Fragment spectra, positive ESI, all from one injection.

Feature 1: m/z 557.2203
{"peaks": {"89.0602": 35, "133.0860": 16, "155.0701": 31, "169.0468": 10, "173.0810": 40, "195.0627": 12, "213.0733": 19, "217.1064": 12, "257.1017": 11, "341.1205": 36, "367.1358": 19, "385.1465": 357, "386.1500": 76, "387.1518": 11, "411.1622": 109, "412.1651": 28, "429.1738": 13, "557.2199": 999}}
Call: Peaks explained: 411.1622 C18H28NaO9+, 385.1465 C16H26NaO9+, 341.1205 C14H22NaO8+, 173.0810 C8H13O4+. C24H38NaO13+; most likely C24H38O13 as [M+Na]+. No structure assigned. Class: Carboxylic acids and derivatives. (p = 0.92). Elutes at 224 s.
Possible structures for C24H38O13 [M+Na]+ (probability): O=C(O)CCCCC(=O)OCCOC(=O)CCCCC(=O)OCCOC(=O)CCCCC(=O)OCCO (in silico), p=0.14; not listed, p=0.86

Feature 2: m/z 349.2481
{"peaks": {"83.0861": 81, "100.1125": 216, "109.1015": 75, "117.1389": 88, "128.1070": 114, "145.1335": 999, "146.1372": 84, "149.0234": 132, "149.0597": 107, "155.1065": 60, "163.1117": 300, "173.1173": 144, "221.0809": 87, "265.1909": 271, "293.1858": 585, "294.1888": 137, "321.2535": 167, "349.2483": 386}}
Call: Main product ions: 293.1858 C16H25N2O3+, 265.1909 C15H25N2O2+, 163.1117 C11H15O+, 145.1335 C7H17N2O+. Best ion formula, uncertain: C20H33N2O3+. (p = 0.83). Elutes at 232 s.

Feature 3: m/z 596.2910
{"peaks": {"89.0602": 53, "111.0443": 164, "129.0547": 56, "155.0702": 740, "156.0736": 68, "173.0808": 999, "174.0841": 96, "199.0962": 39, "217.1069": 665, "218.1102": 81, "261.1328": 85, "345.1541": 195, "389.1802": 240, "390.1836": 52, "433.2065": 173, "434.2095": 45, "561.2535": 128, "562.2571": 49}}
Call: C26H46NO14+; most likely C26H42O14 as [M+NH4]+. No structure assigned. Class: Carboxylic acids and derivatives. (p = 0.92). Elutes at 226 s.
Possible structures for C26H42O14 [M+NH4]+ (probability): O=C(O)CCCCC(=O)OCCOCCOC(=O)CCCCC(=O)OCCOCCOC(=O)CCCCC(=O)O (in silico), p=0.19; not listed, p=0.81

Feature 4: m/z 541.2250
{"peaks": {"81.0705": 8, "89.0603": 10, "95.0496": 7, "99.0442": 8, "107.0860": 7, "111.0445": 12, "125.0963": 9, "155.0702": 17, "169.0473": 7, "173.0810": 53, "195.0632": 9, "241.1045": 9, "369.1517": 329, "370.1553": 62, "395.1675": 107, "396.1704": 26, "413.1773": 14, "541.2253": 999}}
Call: Peaks explained: 395.1675 C18H28NaO8+, 369.1517 C16H26NaO8+, 173.0810 C8H13O4+. C24H38NaO12+; most likely C24H38O12 as [M+Na]+. No structure assigned. Class: Carboxylic acids and derivatives. (p = 0.96). Elutes at 244 s.
Possible structures for C24H38O12 [M+Na]+ (probability): O=C(O)CCCCC(=O)OCCOC(=O)CCCCCCC(=O)OCCOC(=O)CCCCC(=O)O (in silico), p=0.15; not listed, p=0.85

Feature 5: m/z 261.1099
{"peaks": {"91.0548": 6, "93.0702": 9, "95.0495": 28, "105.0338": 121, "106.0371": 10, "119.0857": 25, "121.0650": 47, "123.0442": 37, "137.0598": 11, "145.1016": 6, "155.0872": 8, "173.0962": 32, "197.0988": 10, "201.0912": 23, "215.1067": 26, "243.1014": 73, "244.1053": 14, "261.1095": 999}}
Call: The ion is C13H18NaO4+. This ion alone may not settle the call. (p = 0.92). Elutes at 224 s.

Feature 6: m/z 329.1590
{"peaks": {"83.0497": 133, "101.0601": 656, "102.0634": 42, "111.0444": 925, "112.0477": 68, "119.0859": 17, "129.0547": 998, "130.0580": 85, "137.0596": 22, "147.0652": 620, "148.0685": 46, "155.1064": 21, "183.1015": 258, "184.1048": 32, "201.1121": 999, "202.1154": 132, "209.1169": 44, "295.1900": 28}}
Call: Peaks explained: 201.1121 C10H17O4+, 183.1015 C10H15O3+, 147.0652 C6H11O4+, 129.0547 C6H9O3+, 111.0444 C6H7O2+, 101.0601 C5H9O2+. The ion is C16H25O7+. (p = 0.99). Elutes at 203 s.
Possible structures for C16H26O8 [M+H-H2O]+ (probability): 6-[4-(5-carboxypentanoyloxy)butoxy]-6-oxohexanoic acid, O=C(O)CCCCC(=O)OCCCCOC(=O)CCCCC(=O)O, p=0.31; 6-[3-(5-carboxypentanoyloxy)butoxy]-6-oxohexanoic acid, CC(CCOC(=O)CCCCC(=O)O)OC(=O)CCCCC(=O)O, p=0.12; CC(COC(=O)CCCCC(=O)O)COC(=O)CCCCC(=O)O, p=0.12; not listed, p=0.45

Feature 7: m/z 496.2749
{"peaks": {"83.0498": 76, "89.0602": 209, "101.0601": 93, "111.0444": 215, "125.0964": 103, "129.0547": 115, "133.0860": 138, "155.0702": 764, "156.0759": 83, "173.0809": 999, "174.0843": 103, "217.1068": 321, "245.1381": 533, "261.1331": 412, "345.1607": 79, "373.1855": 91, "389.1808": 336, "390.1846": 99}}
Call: Fragment formulas: 245.1381 C12H21O5+, 173.0809 C8H13O4+, 155.0702 C8H11O3+. C22H42NO11+; most likely C22H38O11 as [M+NH4]+. No structure assigned. Class: Carboxylic acids and derivatives. (p = 0.97). Elutes at 208 s.

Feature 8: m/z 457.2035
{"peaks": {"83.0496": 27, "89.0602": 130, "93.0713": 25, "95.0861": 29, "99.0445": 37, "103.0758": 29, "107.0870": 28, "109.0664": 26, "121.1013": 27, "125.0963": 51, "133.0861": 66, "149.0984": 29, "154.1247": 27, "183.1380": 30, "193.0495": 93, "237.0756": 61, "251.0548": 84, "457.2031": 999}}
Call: C20H34NaO10+; most likely C20H34O10 as [M+Na]+. No structure assigned. Class: Carboxylic acids and derivatives. This ion alone may not settle the call. (p = 0.92). Elutes at 214 s.

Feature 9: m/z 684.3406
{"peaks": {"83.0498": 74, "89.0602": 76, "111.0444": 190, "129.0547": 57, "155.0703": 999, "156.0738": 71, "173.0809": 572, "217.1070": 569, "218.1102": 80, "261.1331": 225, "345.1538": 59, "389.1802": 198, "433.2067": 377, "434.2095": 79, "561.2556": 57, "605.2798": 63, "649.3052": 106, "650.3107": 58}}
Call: Fragments: 433.2067 C20H33O10+, 217.1070 C10H17O5+, 173.0809 C8H13O4+, 155.0703 C8H11O3+. C30H54NO16+; most likely C30H50O16 as [M+NH4]+. No structure assigned. Class: Carboxylic acids and derivatives. (p = 0.95). Elutes at 230 s.

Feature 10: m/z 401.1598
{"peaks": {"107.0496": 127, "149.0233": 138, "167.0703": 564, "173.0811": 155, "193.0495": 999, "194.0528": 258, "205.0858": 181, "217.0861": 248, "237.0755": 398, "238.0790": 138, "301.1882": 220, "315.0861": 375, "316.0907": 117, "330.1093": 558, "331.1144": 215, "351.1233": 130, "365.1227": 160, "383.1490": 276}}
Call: The ion is C22H25O7+. (p = 1.00). Elutes at 206 s.
Possible structures for C22H26O8 [M+H-H2O]+ (probability): syringaresinol, COc1cc(C2OCC3C(c4cc(OC)c(O)c(OC)c4)OCC23)cc(OC)c1O, p=0.30; not listed, p=0.70

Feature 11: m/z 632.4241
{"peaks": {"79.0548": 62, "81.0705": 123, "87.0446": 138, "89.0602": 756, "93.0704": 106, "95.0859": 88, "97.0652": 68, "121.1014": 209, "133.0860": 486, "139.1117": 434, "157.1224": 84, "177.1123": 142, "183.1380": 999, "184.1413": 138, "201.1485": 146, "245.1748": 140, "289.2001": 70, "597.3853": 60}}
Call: Fragments: 183.1380 C11H19O2+, 89.0602 C4H9O2+. C29H62NO13+; most likely C29H58O13 as [M+NH4]+. No structure assigned. (p = 0.97). Elutes at 220 s.

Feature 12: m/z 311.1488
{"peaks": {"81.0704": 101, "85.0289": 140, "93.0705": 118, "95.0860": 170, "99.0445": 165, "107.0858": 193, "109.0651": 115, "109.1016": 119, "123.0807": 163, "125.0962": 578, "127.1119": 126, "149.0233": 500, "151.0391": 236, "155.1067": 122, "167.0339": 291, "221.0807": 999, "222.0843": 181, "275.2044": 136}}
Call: Assigned ions: 221.0807 C12H13O4+, 125.0962 C8H13O+. C16H23O6+; most likely C16H22O6 as [M+H]+. No structure assigned. (p = 0.92). Elutes at 210 s.
Possible structures for C16H22O6 [M+H]+ (probability): bis(3-hydroxybutan-2-yl) benzene-1,4-dicarboxylate, CC(O)C(C)OC(=O)c1ccc(C(=O)OC(C)C(C)O)cc1, p=0.07; bis(2-hydroxybutyl) benzene-1,4-dicarboxylate, CCC(O)COC(=O)c1ccc(C(=O)OCC(O)CC)cc1, p=0.07; bis(4-hydroxybutyl) benzene-1,4-dicarboxylate, O=C(OCCCCO)c1ccc(C(=O)OCCCCO)cc1, p=0.05; not listed, p=0.81

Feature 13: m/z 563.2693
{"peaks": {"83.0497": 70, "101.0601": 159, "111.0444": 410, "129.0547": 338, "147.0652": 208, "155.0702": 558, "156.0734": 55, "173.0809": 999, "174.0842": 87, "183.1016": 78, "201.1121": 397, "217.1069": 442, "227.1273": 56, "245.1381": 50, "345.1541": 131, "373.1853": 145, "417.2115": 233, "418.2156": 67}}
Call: Assigned ions: 173.0809 C8H13O4+, 155.0702 C8H11O3+. C26H43O13+; most likely C26H42O13 as [M+H]+. No structure assigned. (p = 0.83). Elutes at 243 s.

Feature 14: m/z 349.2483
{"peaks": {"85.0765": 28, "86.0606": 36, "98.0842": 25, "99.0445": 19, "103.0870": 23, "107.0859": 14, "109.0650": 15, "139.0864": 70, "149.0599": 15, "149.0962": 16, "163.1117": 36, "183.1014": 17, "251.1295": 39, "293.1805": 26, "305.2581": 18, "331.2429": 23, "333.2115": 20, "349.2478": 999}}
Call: Assigned ions: 163.1117 C11H15O+, 139.0864 C7H11N2O+, 103.0870 C4H11N2O+, 99.0445 C5H7O2+, 86.0606 C4H8NO+, 85.0765 C4H9N2+. Best ion formula, uncertain: C20H33N2O3+. (p = 0.85). Elutes at 211 s.

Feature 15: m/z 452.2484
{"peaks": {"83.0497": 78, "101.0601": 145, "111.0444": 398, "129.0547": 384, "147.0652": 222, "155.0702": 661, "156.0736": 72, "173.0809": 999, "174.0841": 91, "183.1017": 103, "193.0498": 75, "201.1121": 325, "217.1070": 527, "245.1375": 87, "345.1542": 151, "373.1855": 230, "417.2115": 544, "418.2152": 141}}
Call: Assigned ions: 173.0809 C8H13O4+, 155.0702 C8H11O3+. C20H38NO10+; most likely C20H34O10 as [M+NH4]+. No structure assigned. Class: Carboxylic acids and derivatives. (p = 0.97). Elutes at 208 s.

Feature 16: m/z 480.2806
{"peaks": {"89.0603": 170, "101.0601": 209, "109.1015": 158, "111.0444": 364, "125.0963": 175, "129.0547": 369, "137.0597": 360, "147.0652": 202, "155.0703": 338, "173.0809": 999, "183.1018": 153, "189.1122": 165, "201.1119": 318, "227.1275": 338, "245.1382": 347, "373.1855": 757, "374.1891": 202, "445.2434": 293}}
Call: Peaks explained: 173.0809 C8H13O4+, 129.0547 C6H9O3+. C22H42NO10+; most likely C22H38O10 as [M+NH4]+. No structure assigned. (p = 0.98). Elutes at 228 s.

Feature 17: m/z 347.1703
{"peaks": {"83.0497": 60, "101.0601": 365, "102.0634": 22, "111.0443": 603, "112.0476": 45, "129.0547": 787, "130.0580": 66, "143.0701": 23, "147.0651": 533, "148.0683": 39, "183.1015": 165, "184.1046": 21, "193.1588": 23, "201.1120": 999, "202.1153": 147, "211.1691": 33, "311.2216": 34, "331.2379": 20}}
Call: Assigned ions: 201.1120 C10H17O4+, 129.0547 C6H9O3+. C16H27O8+; most likely C16H26O8 as [M+H]+. No structure assigned. (p = 0.91). Elutes at 205 s.
Possible structures for C16H26O8 [M+H]+ (probability): 6-[4-(5-carboxypentanoyloxy)butoxy]-6-oxohexanoic acid, O=C(O)CCCCC(=O)OCCCCOC(=O)CCCCC(=O)O, p=0.46; 6-[3-(5-carboxypentanoyloxy)butoxy]-6-oxohexanoic acid, CC(CCOC(=O)CCCCC(=O)O)OC(=O)CCCCC(=O)O, p=0.15; CC(COC(=O)CCCCC(=O)O)COC(=O)CCCCC(=O)O, p=0.05; not listed, p=0.34

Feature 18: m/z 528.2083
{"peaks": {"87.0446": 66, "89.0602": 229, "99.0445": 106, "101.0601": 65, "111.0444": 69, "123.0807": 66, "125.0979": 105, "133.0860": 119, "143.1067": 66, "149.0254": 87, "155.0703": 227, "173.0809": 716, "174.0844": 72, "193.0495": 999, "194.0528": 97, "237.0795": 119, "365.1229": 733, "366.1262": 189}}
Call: Fragments: 365.1229 C18H21O8+, 193.0495 C10H9O4+. C24H34NO12+; most likely C24H30O12 as [M+NH4]+. No structure assigned. (p = 0.97). Elutes at 244 s.

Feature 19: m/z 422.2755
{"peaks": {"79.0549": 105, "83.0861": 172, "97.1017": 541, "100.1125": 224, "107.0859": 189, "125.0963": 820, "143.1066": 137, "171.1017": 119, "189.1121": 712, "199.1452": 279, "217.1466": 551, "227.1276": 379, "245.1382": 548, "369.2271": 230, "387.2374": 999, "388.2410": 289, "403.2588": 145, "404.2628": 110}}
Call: Fragment formulas: 387.2374 C20H35O7+, 245.1382 C12H21O5+, 189.1121 C9H17O4+, 125.0963 C8H13O+. The ion is C20H40NO8+. Class: Fatty Acyls. (p = 1.00). Elutes at 230 s.

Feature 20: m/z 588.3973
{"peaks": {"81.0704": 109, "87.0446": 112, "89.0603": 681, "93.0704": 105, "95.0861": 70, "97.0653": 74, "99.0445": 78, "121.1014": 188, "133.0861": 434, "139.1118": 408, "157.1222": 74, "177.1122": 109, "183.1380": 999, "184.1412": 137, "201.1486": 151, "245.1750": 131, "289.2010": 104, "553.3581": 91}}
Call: Assigned ions: 183.1380 C11H19O2+, 89.0603 C4H9O2+. C27H58NO12+; most likely C27H54O12 as [M+NH4]+. No structure assigned. (p = 0.98). Elutes at 218 s.

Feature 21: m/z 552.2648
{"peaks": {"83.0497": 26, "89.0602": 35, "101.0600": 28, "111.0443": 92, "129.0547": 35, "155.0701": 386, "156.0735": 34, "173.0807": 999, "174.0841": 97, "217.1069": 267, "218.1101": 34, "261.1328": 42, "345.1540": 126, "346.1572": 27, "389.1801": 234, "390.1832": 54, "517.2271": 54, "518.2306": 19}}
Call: Assigned ions: 173.0807 C8H13O4+, 155.0701 C8H11O3+. C24H42NO13+; most likely C24H38O13 as [M+NH4]+. No structure assigned. Class: Carboxylic acids and derivatives. (p = 0.97). Elutes at 225 s.
Possible structures for C24H38O13 [M+NH4]+ (probability): O=C(O)CCCCC(=O)OCCOC(=O)CCCCC(=O)OCCOC(=O)CCCCC(=O)OCCO (in silico), p=0.08; O=C(O)CCCCC(=O)OCCOCCOC(=O)CCCCC(=O)OCCOC(=O)CCCCC(=O)O (in silico), p=0.03; not listed, p=0.89

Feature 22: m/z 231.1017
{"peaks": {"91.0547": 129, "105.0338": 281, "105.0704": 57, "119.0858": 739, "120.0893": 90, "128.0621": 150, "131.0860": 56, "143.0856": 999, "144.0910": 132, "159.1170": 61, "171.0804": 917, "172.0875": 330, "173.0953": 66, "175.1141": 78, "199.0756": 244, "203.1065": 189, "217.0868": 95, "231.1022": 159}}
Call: Peaks explained: 171.0804 C12H11O+, 143.0856 C11H11+. The ion is C14H15O3+. (p = 0.98). Elutes at 241 s.

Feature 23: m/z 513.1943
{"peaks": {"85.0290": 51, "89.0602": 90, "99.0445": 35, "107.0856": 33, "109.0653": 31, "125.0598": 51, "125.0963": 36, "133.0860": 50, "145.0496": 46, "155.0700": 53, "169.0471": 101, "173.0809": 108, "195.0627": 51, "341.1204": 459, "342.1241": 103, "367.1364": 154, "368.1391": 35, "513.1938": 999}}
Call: Fragments: 367.1364 C16H24NaO8+, 341.1204 C14H22NaO8+, 173.0809 C8H13O4+. C22H34NaO12+; most likely C22H34O12 as [M+Na]+. No structure assigned. Class: Carboxylic acids and derivatives. (p = 0.90). Elutes at 225 s.
Possible structures for C22H34O12 [M+Na]+ (probability): O=C(O)CCCCC(=O)OCCOC(=O)CCCCC(=O)OCCOC(=O)CCCCC(=O)O (in silico), p=0.13; not listed, p=0.87

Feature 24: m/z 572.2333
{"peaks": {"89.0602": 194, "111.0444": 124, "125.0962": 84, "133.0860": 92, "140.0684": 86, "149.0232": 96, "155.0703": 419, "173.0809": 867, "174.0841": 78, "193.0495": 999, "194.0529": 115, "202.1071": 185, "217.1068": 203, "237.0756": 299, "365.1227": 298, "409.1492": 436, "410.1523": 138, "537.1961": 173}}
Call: C26H38NO13+; most likely C26H34O13 as [M+NH4]+. No structure assigned. Class: Carboxylic acids and derivatives. (p = 0.94). Elutes at 244 s.

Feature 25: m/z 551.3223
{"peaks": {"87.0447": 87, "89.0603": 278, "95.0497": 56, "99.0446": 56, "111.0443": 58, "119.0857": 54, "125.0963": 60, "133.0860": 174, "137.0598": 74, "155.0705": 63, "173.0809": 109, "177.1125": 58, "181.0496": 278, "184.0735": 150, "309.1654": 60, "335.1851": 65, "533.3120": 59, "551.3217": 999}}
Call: Main product ions: 181.0496 C9H9O4+, 173.0809 C8H13O4+, 89.0603 C4H9O2+, 87.0447 C4H7O2+. Formula only (level 4): ion C30H47O9+; adduct uncertain. Elutes at 212 s.

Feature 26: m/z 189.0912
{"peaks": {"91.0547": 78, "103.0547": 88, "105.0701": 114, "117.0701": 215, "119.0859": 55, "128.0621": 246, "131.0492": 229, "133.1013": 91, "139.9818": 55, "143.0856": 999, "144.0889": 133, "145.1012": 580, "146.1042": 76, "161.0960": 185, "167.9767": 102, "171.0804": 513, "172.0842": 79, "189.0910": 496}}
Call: Fragment formulas: 145.1012 C11H13+, 143.0856 C11H11+. The ion is C12H13O2+. (p = 1.00). Elutes at 208 s.

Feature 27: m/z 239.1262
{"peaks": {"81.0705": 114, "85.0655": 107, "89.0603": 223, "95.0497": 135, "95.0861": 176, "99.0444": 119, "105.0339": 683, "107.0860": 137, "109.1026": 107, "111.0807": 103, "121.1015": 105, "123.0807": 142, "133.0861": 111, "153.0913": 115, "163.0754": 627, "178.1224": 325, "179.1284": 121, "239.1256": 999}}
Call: C11H20NaO4+; most likely C11H20O4 as [M+Na]+. No structure assigned. This ion alone may not settle the call. (p = 0.92). Elutes at 241 s.

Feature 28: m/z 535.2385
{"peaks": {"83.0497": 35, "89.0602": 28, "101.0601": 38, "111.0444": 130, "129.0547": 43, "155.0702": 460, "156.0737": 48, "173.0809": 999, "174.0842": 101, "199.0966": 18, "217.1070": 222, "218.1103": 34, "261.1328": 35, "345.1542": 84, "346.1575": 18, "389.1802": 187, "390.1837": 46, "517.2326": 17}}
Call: Peaks explained: 389.1802 C18H29O9+, 345.1542 C16H25O8+, 217.1070 C10H17O5+, 173.0809 C8H13O4+, 155.0702 C8H11O3+, 111.0444 C6H7O2+. C24H39O13+; most likely C24H38O13 as [M+H]+. No structure assigned. Class: Carboxylic acids and derivatives. (p = 0.90). Elutes at 224 s.
Possible structures for C24H38O13 [M+H]+ (probability): O=C(O)CCCCC(=O)OCCOCCOC(=O)CCCCC(=O)OCCOC(=O)CCCCC(=O)O (in silico), p=0.10; not listed, p=0.90

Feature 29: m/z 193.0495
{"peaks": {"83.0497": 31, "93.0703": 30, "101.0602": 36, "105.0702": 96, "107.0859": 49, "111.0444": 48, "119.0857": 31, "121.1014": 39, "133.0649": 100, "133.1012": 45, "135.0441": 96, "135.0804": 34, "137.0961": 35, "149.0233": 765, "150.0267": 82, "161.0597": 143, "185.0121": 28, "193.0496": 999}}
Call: Main product ions: 149.0233 C8H5O3+, 135.0441 C8H7O2+. The ion is C10H9O4+. (p = 1.00). Elutes at 206 s.
Possible structures for C10H8O4 [M+H]+ (probability): 3,4-dihydro-2,5-benzodioxocine-1,6-dione, O=C1OCCOC(=O)c2ccccc21, p=0.07; 3,6-dioxabicyclo[6.2.2]dodeca-1(10),8,11-triene-2,7-dione, O=C1OCCOC(=O)c2ccc1cc2, p=0.03; not listed, p=0.90

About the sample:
Listed for the study as a whole: Homo sapiens, environmental samples
MS platform: Orbitrap (Q-Exactive)
Preparation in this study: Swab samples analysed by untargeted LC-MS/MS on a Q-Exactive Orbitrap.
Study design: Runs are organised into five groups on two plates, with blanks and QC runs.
Run details: material: swab
Accession: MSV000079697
